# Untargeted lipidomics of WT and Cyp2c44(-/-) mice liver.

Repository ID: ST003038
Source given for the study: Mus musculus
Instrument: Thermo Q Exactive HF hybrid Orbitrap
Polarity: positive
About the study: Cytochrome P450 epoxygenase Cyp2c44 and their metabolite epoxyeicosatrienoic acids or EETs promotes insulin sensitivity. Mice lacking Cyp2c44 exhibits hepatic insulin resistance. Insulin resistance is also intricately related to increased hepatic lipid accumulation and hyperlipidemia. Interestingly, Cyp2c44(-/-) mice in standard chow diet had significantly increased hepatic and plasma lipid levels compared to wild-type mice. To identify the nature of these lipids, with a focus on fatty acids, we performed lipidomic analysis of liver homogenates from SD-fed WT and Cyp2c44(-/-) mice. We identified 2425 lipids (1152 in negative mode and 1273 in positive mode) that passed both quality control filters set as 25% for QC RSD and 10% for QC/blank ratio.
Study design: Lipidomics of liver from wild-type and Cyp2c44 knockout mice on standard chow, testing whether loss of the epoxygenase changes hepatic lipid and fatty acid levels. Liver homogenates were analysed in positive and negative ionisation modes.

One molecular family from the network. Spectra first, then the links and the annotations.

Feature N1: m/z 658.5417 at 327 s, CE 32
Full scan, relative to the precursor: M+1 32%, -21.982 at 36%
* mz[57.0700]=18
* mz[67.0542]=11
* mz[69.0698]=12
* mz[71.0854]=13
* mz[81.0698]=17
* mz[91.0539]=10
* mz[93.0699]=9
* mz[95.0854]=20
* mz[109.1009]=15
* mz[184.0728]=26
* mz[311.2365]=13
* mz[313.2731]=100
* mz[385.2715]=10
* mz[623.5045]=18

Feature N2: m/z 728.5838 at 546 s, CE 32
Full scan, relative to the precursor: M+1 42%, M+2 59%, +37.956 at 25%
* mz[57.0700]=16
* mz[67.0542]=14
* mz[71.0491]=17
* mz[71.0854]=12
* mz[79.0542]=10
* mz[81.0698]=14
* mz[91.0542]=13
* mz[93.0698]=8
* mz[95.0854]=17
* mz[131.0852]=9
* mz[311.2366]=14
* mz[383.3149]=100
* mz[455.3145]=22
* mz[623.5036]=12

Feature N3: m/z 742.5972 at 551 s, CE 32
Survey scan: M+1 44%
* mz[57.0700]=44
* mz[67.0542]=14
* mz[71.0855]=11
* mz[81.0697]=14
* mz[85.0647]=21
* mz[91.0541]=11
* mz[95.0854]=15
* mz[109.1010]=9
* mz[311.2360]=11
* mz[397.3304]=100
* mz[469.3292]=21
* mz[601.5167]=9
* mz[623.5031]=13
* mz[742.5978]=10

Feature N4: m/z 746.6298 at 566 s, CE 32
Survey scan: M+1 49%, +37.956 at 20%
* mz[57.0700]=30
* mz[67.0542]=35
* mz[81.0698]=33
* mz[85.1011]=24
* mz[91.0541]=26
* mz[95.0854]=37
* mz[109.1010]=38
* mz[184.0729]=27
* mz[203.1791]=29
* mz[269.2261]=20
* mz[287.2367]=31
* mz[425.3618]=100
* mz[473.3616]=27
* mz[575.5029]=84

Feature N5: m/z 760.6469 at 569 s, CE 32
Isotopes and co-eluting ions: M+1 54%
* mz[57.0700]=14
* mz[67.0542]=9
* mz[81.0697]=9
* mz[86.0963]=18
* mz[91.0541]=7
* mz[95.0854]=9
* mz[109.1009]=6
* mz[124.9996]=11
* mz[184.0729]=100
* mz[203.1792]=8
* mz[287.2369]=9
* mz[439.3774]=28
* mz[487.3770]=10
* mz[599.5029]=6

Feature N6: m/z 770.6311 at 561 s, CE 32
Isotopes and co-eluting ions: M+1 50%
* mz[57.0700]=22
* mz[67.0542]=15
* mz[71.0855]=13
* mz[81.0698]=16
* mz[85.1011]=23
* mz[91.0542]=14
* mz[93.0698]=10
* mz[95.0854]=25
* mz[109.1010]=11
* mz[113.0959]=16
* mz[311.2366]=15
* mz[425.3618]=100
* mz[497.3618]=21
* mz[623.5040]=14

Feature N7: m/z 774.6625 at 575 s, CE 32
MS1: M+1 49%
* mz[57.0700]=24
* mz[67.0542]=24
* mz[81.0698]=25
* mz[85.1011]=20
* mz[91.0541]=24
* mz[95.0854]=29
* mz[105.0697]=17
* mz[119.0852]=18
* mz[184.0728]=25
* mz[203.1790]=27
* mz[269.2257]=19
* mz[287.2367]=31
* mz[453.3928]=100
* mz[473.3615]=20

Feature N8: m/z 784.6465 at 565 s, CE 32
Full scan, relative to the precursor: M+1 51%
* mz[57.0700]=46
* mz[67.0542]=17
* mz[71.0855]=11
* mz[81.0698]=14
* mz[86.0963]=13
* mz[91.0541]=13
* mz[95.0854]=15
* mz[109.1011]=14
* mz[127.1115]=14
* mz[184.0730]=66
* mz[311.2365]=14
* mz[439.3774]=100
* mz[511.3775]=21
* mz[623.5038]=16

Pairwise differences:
N6 - N2: 42.0473 (+C3H6)
N3 - N2: 14.0134 (+CH2)
N8 - N2: 56.0626 (+C4H8)
N6 - N4: 24.0013 (+C2)
N8 - N5: 23.9996 (+C2)
N8 - N1: 126.1048 (+C8H14O)
N7 - N4: 28.0327 (+C2H4)

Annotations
N2: Best ion formula, uncertain: C45H78NO6+.
N6: Level 3: TG 45:6 | C48H80O6 | [M+NH4]+.
N3: Likely formula C46H76O6 ([M+NH4]+, ion C46H80NO6+). Class: Glycerolipids.
N8: Formula only (level 4): ion C49H86NO6+; adduct uncertain.
N4: [M+NH4]+ of TG 43:4, C46H80O6 (rule-based lipid annotation).
N5: Level 4: C47H86NO6+.
N1: Level 3: DG 16:0_22:6 | C41H68O5 | [M+NH4]+. Chain lengths come from the fragments; sn-positions and double-bond positions are open.
N7: triacylglycerol; TG 45:4; C48H84O6; [M+NH4]+.
